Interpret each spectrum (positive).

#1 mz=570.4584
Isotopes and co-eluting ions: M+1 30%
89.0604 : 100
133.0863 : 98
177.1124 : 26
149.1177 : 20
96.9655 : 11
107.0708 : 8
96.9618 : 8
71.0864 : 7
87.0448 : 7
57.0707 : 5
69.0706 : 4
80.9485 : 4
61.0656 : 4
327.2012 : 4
Likely formula C29H60O9 ([M+NH4]+, ion C29H64NO9+). Class: Organooxygen compounds. (p = 0.93). Eluted at 27.7 min. CE 27.5.
Assigned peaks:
177.1124: C8H17O4+
149.1177: C7H17O3+
133.0863: C6H13O3+
107.0708: C4H11O3+
89.0604: C4H9O2+
87.0448: C4H7O2+
71.0864: C5H11+
69.0706: C5H9+
61.0656: C3H9O+
57.0707: C4H9+
Structure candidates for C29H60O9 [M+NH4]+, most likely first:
12% CCCCCCCCCCCCCOCCOCCOCCOCCOCCOCCOCCOCCO
10% CCCCCCCCCCCC(C)OCCOCCOCCOCCOCCOCCOCCOCCO
5% CCCCCCCCCCOCCOCCOCCOCCOCCOCCOCCOCCOC(C)C
3% CC(C)CCCCCCCCCCOCCOCCOCCOCCOCCOCCOCCOCCO
70% not listed

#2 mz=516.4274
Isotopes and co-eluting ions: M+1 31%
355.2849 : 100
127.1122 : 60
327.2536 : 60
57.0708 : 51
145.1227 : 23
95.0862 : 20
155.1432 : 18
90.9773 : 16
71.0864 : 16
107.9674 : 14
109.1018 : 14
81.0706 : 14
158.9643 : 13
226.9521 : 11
Likely formula C29H54O6 ([M+NH4]+, ion C29H58NO6+). Class: Glycerolipids. (p = 0.98). Eluted at 27.8 min. CE 27.5.
Assigned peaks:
355.2849: C21H39O4+
327.2536: C19H35O4+
155.1432: C10H19O+
145.1227: C8H17O2+
127.1122: C8H15O+
109.1018: C8H13+
95.0862: C7H11+
81.0706: C6H9+
71.0864: C5H11+
57.0708: C4H9+

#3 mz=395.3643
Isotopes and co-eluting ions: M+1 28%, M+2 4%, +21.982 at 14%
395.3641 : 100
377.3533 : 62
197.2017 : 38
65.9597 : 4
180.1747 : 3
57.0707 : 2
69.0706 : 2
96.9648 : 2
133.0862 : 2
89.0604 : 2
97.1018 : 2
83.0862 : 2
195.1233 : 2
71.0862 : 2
Best ion formula, uncertain: C24H47N2O2+. (p = 0.78). Eluted at 27.8 min. CE 27.5.
Assigned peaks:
395.3641: precursor
377.3533: C24H45N2O+
197.2017: C12H25N2+
180.1747: C12H22N+

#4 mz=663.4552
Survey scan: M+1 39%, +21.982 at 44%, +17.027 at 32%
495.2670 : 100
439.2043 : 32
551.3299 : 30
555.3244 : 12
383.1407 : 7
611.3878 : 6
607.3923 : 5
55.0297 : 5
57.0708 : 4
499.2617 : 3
[M+H]+ of Tris(2,4-di-tert-butylphenyl)phosphate (C42H63O4P); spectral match. CC(C)(C)c1ccc(OP(=O)(Oc2ccc(C(C)(C)C)cc2C(C)(C)C)Oc2ccc(C(C)(C)C)cc2C(C)(C)C)c(C(C)(C)C)c1. Compound class: Organic phosphoric acids and derivatives. Eluted at 27.8 min. CE 27.5.
Assigned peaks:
607.3923: C38H56O4P+
551.3299: C34H48O4P+
495.2670: C30H40O4P+
439.2043: C26H32O4P+

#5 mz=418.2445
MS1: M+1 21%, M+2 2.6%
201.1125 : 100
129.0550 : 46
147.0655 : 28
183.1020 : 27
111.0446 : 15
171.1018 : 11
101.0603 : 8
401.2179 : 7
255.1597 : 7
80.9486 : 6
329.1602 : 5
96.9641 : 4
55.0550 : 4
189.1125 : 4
The ion is C20H36NO8+. (p = 1.00). Eluted at 27.8 min. CE 27.5.
Assigned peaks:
401.2179: C20H33O8+
329.1602: C16H25O7+
255.1597: C14H23O4+
201.1125: C10H17O4+
183.1020: C10H15O3+
171.1018: C9H15O3+
147.0655: C6H11O4+
129.0550: C6H9O3+
111.0446: C6H7O2+
101.0603: C5H9O2+

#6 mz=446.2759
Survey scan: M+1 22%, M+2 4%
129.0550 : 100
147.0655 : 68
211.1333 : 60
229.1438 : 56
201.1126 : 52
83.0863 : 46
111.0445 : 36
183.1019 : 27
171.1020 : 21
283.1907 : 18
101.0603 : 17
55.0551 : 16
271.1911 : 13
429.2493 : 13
Likely formula C22H36O8 ([M+NH4]+, ion C22H40NO8+). (p = 0.92). Eluted at 27.8 min. CE 27.5.
Assigned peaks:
429.2493: C22H37O8+
283.1907: C16H27O4+
271.1911: C15H27O4+
229.1438: C12H21O4+
211.1333: C12H19O3+
201.1126: C10H17O4+
183.1019: C10H15O3+
171.1020: C9H15O3+
147.0655: C6H11O4+
129.0550: C6H9O3+
111.0445: C6H7O2+
101.0603: C5H9O2+
83.0863: C6H11+
55.0551: C4H7+
Structure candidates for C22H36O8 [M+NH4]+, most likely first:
9% O=C1CCCCC(=O)OCCCCOC(=O)CCCCC(=O)OCCCCCCO1 (in silico)
4% CC1(C)COC(=O)CCCCC(=O)OCC(C)(C)COC(=O)CCCCC(=O)OC1
3% O=C1CCCCCCC(=O)OCCCCOC(=O)CCCCC(=O)OCCCCO1 (in silico)
84% not listed

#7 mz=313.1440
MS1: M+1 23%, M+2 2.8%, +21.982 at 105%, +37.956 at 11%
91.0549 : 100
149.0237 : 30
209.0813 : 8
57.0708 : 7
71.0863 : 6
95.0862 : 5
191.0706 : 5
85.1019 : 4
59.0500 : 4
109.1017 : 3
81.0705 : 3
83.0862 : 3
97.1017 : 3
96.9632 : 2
[M+H]+ of C19H20O4: Benzyl butyl phthalate, CCCCOC(=O)c1ccccc1C(=O)OCc1ccccc1, or an isomer much like it. Class: Benzene and substituted derivatives. (p = 0.91). Eluted at 27.8 min. CE 27.5.
Assigned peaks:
209.0813: C11H13O4+
191.0706: C11H11O3+
149.0237: C8H5O3+
95.0862: C7H11+
91.0549: C7H7+
71.0863: C5H11+
57.0708: C4H9+
Structure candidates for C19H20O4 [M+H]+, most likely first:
91% Benzyl butyl phthalate, CCCCOC(=O)c1ccccc1C(=O)OCc1ccccc1
9% not listed

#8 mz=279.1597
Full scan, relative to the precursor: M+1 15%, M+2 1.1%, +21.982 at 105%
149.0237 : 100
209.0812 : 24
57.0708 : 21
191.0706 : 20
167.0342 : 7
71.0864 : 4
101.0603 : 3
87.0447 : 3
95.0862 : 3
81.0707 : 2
Likely formula C16H22O4 ([M+H]+, ion C16H23O4+). Class: Benzene and substituted derivatives. (p = 0.97). Eluted at 27.9 min. CE 27.5.
Assigned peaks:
209.0812: C11H13O4+
191.0706: C11H11O3+
167.0342: C8H7O4+
149.0237: C8H5O3+
71.0864: C5H11+
57.0708: C4H9+
Structure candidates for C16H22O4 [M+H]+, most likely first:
6% 2-O-pentan-2-yl 1-O-propyl benzene-1,2-dicarboxylate, CCCOC(=O)c1ccccc1C(=O)OC(C)CCC
4% Dibutyl phthalate, CCCCOC(=O)c1ccccc1C(=O)OCCCC
3% Diisobutyl phthalate, CC(C)COC(=O)c1ccccc1C(=O)OCC(C)C
87% not listed

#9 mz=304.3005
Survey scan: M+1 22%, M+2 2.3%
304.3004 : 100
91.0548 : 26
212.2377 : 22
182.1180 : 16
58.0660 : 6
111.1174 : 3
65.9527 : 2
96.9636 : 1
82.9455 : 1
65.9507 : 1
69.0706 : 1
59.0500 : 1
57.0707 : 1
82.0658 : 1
[M]+ of C21H38N: Benzododecinium, CCCCCCCCCCCC[N+](C)(C)Cc1ccccc1, or an isomer much like it. Class: Benzene and substituted derivatives. (p = 0.99). Eluted at 27.9 min. CE 27.5.
Assigned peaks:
304.3004: precursor
212.2377: C14H30N+
111.1174: C8H15+
91.0548: C7H7+
58.0660: C3H8N+
Structure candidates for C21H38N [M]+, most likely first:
99% Benzododecinium, CCCCCCCCCCCC[N+](C)(C)Cc1ccccc1
1% not listed

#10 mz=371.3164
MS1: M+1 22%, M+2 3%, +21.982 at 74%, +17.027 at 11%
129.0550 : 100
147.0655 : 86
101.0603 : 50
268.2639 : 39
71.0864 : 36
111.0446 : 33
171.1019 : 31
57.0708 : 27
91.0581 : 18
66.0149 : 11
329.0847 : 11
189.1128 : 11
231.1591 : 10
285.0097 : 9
[M+H]+ of C22H42O4. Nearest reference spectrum Di(2-ethylhexyl) adipate, C(OC(=O)CCCCC(=O)OCC(CC)CCCC)C(CC)CCCC; the fit is partial, so an isomer is as likely. Eluted at 27.9 min. CE 27.5.
Assigned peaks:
147.0655: C6H11O4+
129.0550: C6H9O3+
111.0446: C6H7O2+
101.0603: C5H9O2+
71.0864: C5H11+
57.0708: C4H9+

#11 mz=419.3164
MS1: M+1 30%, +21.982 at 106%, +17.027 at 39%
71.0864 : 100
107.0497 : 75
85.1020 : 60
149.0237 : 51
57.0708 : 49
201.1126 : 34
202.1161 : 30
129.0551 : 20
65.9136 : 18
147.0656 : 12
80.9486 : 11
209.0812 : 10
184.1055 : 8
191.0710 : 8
Likely formula C26H42O4 ([M+H]+, ion C26H43O4+). (p = 0.96). Eluted at 27.9 min. CE 27.5.
Assigned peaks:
209.0812: C11H13O4+
201.1126: C10H17O4+
191.0710: C11H11O3+
149.0237: C8H5O3+
147.0656: C6H11O4+
129.0551: C6H9O3+
107.0497: C7H7O+
85.1020: C6H13+
71.0864: C5H11+
57.0708: C4H9+
Structure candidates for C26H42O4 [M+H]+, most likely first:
21% Diisononyl phthalate, CC(C)CCCCCCOC(=O)c1ccccc1C(=O)OCCCCCCC(C)C
7% Bis(3,5,5-trimethylhexyl) phthalate, CC(CCOC(=O)c1ccccc1C(=O)OCCC(C)CC(C)(C)C)CC(C)(C)C
5% Dinonyl phthalate, CCCCCCCCCOC(=O)c1ccccc1C(=O)OCCCCCCCCC
3% bis(4,6-dimethylheptyl) benzene-1,2-dicarboxylate, CC(C)CC(C)CCCOC(=O)c1ccccc1C(=O)OCCCC(C)CC(C)C
64% not listed

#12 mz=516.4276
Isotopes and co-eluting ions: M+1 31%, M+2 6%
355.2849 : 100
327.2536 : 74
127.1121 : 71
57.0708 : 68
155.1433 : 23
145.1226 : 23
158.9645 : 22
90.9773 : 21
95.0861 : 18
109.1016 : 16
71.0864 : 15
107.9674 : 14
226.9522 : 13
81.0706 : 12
Likely formula C29H54O6 ([M+NH4]+, ion C29H58NO6+). Class: Glycerolipids. (p = 0.98). Eluted at 27.9 min. CE 27.5.
Assigned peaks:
355.2849: C21H39O4+
327.2536: C19H35O4+
155.1433: C10H19O+
145.1226: C8H17O2+
127.1121: C8H15O+
109.1016: C8H13+
95.0861: C7H11+
81.0706: C6H9+
71.0864: C5H11+
57.0708: C4H9+

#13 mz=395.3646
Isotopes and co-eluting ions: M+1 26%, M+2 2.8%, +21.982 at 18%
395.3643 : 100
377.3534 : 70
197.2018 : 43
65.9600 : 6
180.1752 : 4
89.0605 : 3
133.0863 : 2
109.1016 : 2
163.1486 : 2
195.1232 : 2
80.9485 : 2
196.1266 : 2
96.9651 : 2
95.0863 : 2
Best ion formula, uncertain: C24H47N2O2+. (p = 0.78). Eluted at 28.0 min. CE 27.5.
Assigned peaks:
395.3643: precursor
377.3534: C24H45N2O+
197.2018: C12H25N2+
180.1752: C12H22N+

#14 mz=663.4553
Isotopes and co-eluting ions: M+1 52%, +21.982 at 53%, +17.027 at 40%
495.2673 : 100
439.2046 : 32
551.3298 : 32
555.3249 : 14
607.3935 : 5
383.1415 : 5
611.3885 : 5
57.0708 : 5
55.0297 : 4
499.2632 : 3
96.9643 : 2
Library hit: Tris(2,4-di-tert-butylphenyl)phosphate; C42H63O4P; [M+H]+; CC(C)(C)c1ccc(OP(=O)(Oc2ccc(C(C)(C)C)cc2C(C)(C)C)Oc2ccc(C(C)(C)C)cc2C(C)(C)C)c(C(C)(C)C)c1. Eluted at 28.0 min. CE 27.5.
Assigned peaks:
607.3935: C38H56O4P+
551.3298: C34H48O4P+
495.2673: C30H40O4P+
439.2046: C26H32O4P+
383.1415: C22H24O4P+

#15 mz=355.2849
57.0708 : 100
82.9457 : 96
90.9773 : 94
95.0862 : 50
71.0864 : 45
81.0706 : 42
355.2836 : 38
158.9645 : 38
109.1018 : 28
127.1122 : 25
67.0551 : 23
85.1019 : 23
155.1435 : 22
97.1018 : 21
The ion is C21H39O4+. May be an in-source fragment. (p = 0.96). Eluted at 28.0 min. CE 27.5.
Assigned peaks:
355.2836: precursor
155.1435: C10H19O+
127.1122: C8H15O+
109.1018: C8H13+
97.1018: C7H13+
95.0862: C7H11+
85.1019: C6H13+
81.0706: C6H9+
71.0864: C5H11+
67.0551: C5H7+
57.0708: C4H9+

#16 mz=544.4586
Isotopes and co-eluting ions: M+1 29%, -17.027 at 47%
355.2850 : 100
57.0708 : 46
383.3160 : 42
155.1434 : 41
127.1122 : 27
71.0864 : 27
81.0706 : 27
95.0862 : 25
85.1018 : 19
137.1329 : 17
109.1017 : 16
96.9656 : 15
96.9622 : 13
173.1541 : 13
Likely formula C31H58O6 ([M+NH4]+, ion C31H62NO6+). Class: Glycerolipids. (p = 0.96). Eluted at 28.0 min. CE 27.5.
Assigned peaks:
383.3160: C23H43O4+
355.2850: C21H39O4+
173.1541: C10H21O2+
155.1434: C10H19O+
137.1329: C10H17+
127.1122: C8H15O+
109.1017: C8H13+
95.0862: C7H11+
85.1018: C6H13+
81.0706: C6H9+
71.0864: C5H11+
57.0708: C4H9+

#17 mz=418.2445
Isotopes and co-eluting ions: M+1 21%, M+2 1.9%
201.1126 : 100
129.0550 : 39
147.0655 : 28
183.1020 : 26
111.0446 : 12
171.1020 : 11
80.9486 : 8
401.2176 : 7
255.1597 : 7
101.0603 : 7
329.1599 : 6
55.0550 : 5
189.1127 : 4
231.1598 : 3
The ion is C20H36NO8+. (p = 1.00). Eluted at 28.0 min. CE 27.5.
Assigned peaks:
401.2176: C20H33O8+
329.1599: C16H25O7+
255.1597: C14H23O4+
201.1126: C10H17O4+
189.1127: C9H17O4+
183.1020: C10H15O3+
171.1020: C9H15O3+
147.0655: C6H11O4+
129.0550: C6H9O3+
111.0446: C6H7O2+
101.0603: C5H9O2+
55.0550: C4H7+

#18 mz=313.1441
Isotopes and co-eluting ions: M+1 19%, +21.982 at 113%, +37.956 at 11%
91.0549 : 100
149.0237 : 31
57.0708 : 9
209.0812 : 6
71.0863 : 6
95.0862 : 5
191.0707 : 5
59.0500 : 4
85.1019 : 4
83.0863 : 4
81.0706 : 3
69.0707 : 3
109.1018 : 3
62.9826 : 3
[M+H]+ of C19H20O4: Benzyl butyl phthalate, CCCCOC(=O)c1ccccc1C(=O)OCc1ccccc1, or an isomer much like it. Class: Benzene and substituted derivatives. (p = 0.90). Eluted at 28.0 min. CE 27.5.
Assigned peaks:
209.0812: C11H13O4+
191.0707: C11H11O3+
149.0237: C8H5O3+
95.0862: C7H11+
91.0549: C7H7+
85.1019: C6H13+
71.0863: C5H11+
59.0500: C3H7O+
57.0708: C4H9+
Structure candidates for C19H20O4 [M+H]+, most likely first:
90% Benzyl butyl phthalate, CCCCOC(=O)c1ccccc1C(=O)OCc1ccccc1
10% not listed

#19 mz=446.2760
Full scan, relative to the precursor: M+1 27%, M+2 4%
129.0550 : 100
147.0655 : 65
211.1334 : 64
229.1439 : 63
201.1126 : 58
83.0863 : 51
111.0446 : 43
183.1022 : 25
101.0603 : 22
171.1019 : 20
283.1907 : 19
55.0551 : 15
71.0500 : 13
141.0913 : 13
Likely formula C22H36O8 ([M+NH4]+, ion C22H40NO8+). (p = 0.92). Eluted at 28.0 min. CE 27.5.
Assigned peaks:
283.1907: C16H27O4+
229.1439: C12H21O4+
211.1334: C12H19O3+
201.1126: C10H17O4+
183.1022: C10H15O3+
171.1019: C9H15O3+
147.0655: C6H11O4+
141.0913: C8H13O2+
129.0550: C6H9O3+
111.0446: C6H7O2+
101.0603: C5H9O2+
83.0863: C6H11+
71.0500: C4H7O+
55.0551: C4H7+
Structure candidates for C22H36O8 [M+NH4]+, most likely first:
9% O=C1CCCCC(=O)OCCCCOC(=O)CCCCC(=O)OCCCCCCO1 (in silico)
4% CC1(C)COC(=O)CCCCC(=O)OCC(C)(C)COC(=O)CCCCC(=O)OC1
3% O=C1CCCCCCC(=O)OCCCCOC(=O)CCCCC(=O)OCCCCO1 (in silico)
84% not listed

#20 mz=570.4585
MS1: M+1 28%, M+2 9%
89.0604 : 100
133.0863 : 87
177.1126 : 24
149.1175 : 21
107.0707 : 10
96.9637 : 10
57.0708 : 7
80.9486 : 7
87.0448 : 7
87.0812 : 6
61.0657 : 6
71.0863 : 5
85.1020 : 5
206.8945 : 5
Likely formula C29H60O9 ([M+NH4]+, ion C29H64NO9+). Class: Organooxygen compounds. (p = 0.93). Eluted at 28.0 min. CE 27.5.
Assigned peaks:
177.1126: C8H17O4+
149.1175: C7H17O3+
133.0863: C6H13O3+
107.0707: C4H11O3+
89.0604: C4H9O2+
87.0812: C5H11O+
87.0448: C4H7O2+
85.1020: C6H13+
71.0863: C5H11+
61.0657: C3H9O+
57.0708: C4H9+
Structure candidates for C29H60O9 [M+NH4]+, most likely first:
12% CCCCCCCCCCCCCOCCOCCOCCOCCOCCOCCOCCOCCO
10% CCCCCCCCCCCC(C)OCCOCCOCCOCCOCCOCCOCCOCCO
5% CCCCCCCCCCOCCOCCOCCOCCOCCOCCOCCOCCOC(C)C
3% CC(C)CCCCCCCCCCOCCOCCOCCOCCOCCOCCOCCOCCO
70% not listed

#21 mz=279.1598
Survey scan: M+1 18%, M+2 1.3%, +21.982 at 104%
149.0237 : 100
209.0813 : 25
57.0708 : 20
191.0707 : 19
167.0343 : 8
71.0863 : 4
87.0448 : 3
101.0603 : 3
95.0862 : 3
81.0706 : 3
Likely formula C16H22O4 ([M+H]+, ion C16H23O4+). Class: Benzene and substituted derivatives. (p = 0.97). Eluted at 28.0 min. CE 27.5.
Assigned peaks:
209.0813: C11H13O4+
191.0707: C11H11O3+
167.0343: C8H7O4+
149.0237: C8H5O3+
71.0863: C5H11+
57.0708: C4H9+
Structure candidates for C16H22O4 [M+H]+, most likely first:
6% 2-O-pentan-2-yl 1-O-propyl benzene-1,2-dicarboxylate, CCCOC(=O)c1ccccc1C(=O)OC(C)CCC
4% Dibutyl phthalate, CCCCOC(=O)c1ccccc1C(=O)OCCCC
3% Diisobutyl phthalate, CC(C)COC(=O)c1ccccc1C(=O)OCC(C)C
87% not listed

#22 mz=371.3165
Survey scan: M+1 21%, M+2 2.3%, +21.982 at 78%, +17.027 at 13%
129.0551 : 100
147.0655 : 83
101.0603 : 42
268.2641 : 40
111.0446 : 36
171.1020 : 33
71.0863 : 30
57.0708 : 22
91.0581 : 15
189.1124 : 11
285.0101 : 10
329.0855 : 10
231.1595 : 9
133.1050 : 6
Tentative: Di(2-ethylhexyl) adipate (C22H42O4, [M+H]+), CCCCC(CC)COC(=O)CCCCC(=O)OCC(CC)CCCC, or a close isomer. Class: Lipids and lipid-like molecules / Fatty Acyls. Eluted at 28.1 min. CE 27.5.
Assigned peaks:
147.0655: C6H11O4+
129.0551: C6H9O3+
111.0446: C6H7O2+
101.0603: C5H9O2+
71.0863: C5H11+
57.0708: C4H9+

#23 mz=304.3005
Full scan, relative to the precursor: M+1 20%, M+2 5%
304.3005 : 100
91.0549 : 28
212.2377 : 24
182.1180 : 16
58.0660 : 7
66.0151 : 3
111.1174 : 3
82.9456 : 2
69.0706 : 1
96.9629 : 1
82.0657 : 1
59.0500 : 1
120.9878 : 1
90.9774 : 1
[M]+ of C21H38N: Benzododecinium, CCCCCCCCCCCC[N+](C)(C)Cc1ccccc1, or an isomer much like it. Class: Benzene and substituted derivatives. (p = 0.99). Eluted at 28.1 min. CE 27.5.
Assigned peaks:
304.3005: precursor
212.2377: C14H30N+
111.1174: C8H15+
91.0549: C7H7+
69.0706: C5H9+
58.0660: C3H8N+
Structure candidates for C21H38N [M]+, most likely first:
99% Benzododecinium, CCCCCCCCCCCC[N+](C)(C)Cc1ccccc1
1% not listed

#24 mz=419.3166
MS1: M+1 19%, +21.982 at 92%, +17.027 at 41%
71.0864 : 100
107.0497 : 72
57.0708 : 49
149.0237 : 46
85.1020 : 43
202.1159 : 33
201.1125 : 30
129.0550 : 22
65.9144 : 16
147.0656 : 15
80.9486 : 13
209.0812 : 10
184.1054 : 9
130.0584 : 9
Likely formula C26H42O4 ([M+H]+, ion C26H43O4+). (p = 0.96). Eluted at 28.1 min. CE 27.5.
Assigned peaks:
209.0812: C11H13O4+
201.1125: C10H17O4+
149.0237: C8H5O3+
147.0656: C6H11O4+
129.0550: C6H9O3+
107.0497: C7H7O+
85.1020: C6H13+
71.0864: C5H11+
57.0708: C4H9+
Structure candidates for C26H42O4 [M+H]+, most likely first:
21% Diisononyl phthalate, CC(C)CCCCCCOC(=O)c1ccccc1C(=O)OCCCCCCC(C)C
7% Bis(3,5,5-trimethylhexyl) phthalate, CC(CCOC(=O)c1ccccc1C(=O)OCCC(C)CC(C)(C)C)CC(C)(C)C
5% Dinonyl phthalate, CCCCCCCCCOC(=O)c1ccccc1C(=O)OCCCCCCCCC
3% bis(4,6-dimethylheptyl) benzene-1,2-dicarboxylate, CC(C)CC(C)CCCOC(=O)c1ccccc1C(=O)OCCCC(C)CC(C)C
64% not listed

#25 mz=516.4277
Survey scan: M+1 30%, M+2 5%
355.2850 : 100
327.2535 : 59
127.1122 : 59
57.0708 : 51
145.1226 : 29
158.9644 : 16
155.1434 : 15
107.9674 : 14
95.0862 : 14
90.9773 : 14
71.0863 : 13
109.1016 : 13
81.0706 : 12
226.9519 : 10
Likely formula C29H54O6 ([M+NH4]+, ion C29H58NO6+). Class: Glycerolipids. (p = 0.99). Eluted at 28.1 min. CE 27.5.
Assigned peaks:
355.2850: C21H39O4+
327.2535: C19H35O4+
155.1434: C10H19O+
145.1226: C8H17O2+
127.1122: C8H15O+
109.1016: C8H13+
95.0862: C7H11+
81.0706: C6H9+
71.0863: C5H11+
57.0708: C4H9+

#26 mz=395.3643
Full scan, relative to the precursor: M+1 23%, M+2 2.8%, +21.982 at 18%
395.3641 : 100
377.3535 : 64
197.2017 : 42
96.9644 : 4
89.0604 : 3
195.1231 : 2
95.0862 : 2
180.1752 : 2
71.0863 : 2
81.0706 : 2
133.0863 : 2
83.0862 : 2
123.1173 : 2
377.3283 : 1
Best ion formula, uncertain: C24H47N2O2+. (p = 0.78). Eluted at 28.1 min. CE 27.5.
Assigned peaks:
395.3641: precursor
377.3535: C24H45N2O+
197.2017: C12H25N2+

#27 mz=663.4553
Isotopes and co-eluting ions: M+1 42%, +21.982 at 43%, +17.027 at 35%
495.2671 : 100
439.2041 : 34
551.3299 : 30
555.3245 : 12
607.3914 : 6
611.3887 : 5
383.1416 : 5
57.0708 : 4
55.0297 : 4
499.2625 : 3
Tris(2,4-di-tert-butylphenyl)phosphate, C42H63O4P, [M+H]+, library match (level 2). SMILES CC(C)(C)c1ccc(OP(=O)(Oc2ccc(C(C)(C)C)cc2C(C)(C)C)Oc2ccc(C(C)(C)C)cc2C(C)(C)C)c(C(C)(C)C)c1. Belongs to Organic acids and derivatives / Organic phosphoric acids and derivatives. Eluted at 28.1 min. CE 27.5.
Assigned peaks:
551.3299: C34H48O4P+
495.2671: C30H40O4P+
439.2041: C26H32O4P+
383.1416: C22H24O4P+

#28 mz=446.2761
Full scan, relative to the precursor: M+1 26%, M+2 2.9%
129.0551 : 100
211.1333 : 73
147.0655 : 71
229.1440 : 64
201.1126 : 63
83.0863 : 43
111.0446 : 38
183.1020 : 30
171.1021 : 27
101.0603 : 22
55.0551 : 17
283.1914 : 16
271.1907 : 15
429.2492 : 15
Likely formula C22H36O8 ([M+NH4]+, ion C22H40NO8+). (p = 0.92). Eluted at 28.2 min. CE 27.5.
Assigned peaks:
429.2492: C22H37O8+
283.1914: C16H27O4+
271.1907: C15H27O4+
229.1440: C12H21O4+
211.1333: C12H19O3+
201.1126: C10H17O4+
183.1020: C10H15O3+
171.1021: C9H15O3+
147.0655: C6H11O4+
129.0551: C6H9O3+
111.0446: C6H7O2+
101.0603: C5H9O2+
83.0863: C6H11+
55.0551: C4H7+
Structure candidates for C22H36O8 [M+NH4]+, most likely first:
9% O=C1CCCCC(=O)OCCCCOC(=O)CCCCC(=O)OCCCCCCO1 (in silico)
4% CC1(C)COC(=O)CCCCC(=O)OCC(C)(C)COC(=O)CCCCC(=O)OC1
3% O=C1CCCCCCC(=O)OCCCCOC(=O)CCCCC(=O)OCCCCO1 (in silico)
84% not listed

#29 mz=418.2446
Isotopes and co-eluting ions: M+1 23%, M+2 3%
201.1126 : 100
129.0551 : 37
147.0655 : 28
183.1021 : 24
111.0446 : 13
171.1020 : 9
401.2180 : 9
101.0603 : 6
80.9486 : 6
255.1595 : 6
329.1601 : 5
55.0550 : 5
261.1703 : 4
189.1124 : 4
The ion is C20H36NO8+. (p = 1.00). Eluted at 28.2 min. CE 27.5.
Assigned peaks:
401.2180: C20H33O8+
329.1601: C16H25O7+
261.1703: C13H25O5+
255.1595: C14H23O4+
201.1126: C10H17O4+
189.1124: C9H17O4+
183.1021: C10H15O3+
171.1020: C9H15O3+
147.0655: C6H11O4+
129.0551: C6H9O3+
111.0446: C6H7O2+
101.0603: C5H9O2+
55.0550: C4H7+

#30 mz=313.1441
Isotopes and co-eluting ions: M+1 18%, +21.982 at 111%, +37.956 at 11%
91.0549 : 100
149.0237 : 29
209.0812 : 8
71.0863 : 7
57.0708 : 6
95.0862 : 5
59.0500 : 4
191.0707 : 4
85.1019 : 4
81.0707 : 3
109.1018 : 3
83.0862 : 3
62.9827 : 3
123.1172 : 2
[M+H]+ of C19H20O4: Benzyl butyl phthalate, CCCCOC(=O)c1ccccc1C(=O)OCc1ccccc1, or an isomer much like it. Class: Benzene and substituted derivatives. (p = 0.91). Eluted at 28.2 min. CE 27.5.
Assigned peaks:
209.0812: C11H13O4+
149.0237: C8H5O3+
95.0862: C7H11+
91.0549: C7H7+
71.0863: C5H11+
57.0708: C4H9+
Structure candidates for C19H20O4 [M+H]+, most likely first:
91% Benzyl butyl phthalate, CCCCOC(=O)c1ccccc1C(=O)OCc1ccccc1
9% not listed

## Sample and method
Sample origin: Homo sapiens
Acquired on: Thermo Q Exactive Orbitrap
Study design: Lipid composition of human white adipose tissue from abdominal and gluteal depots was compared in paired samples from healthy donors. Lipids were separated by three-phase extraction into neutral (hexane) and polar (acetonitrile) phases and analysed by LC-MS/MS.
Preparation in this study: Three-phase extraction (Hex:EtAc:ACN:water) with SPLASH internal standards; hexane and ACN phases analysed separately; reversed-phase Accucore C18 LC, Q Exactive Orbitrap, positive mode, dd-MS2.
Run details: extract: acetonitrile phase (polar lipids); material: adipose tissue; clinical group: healthy; sample source: Gluteal WAT
Project: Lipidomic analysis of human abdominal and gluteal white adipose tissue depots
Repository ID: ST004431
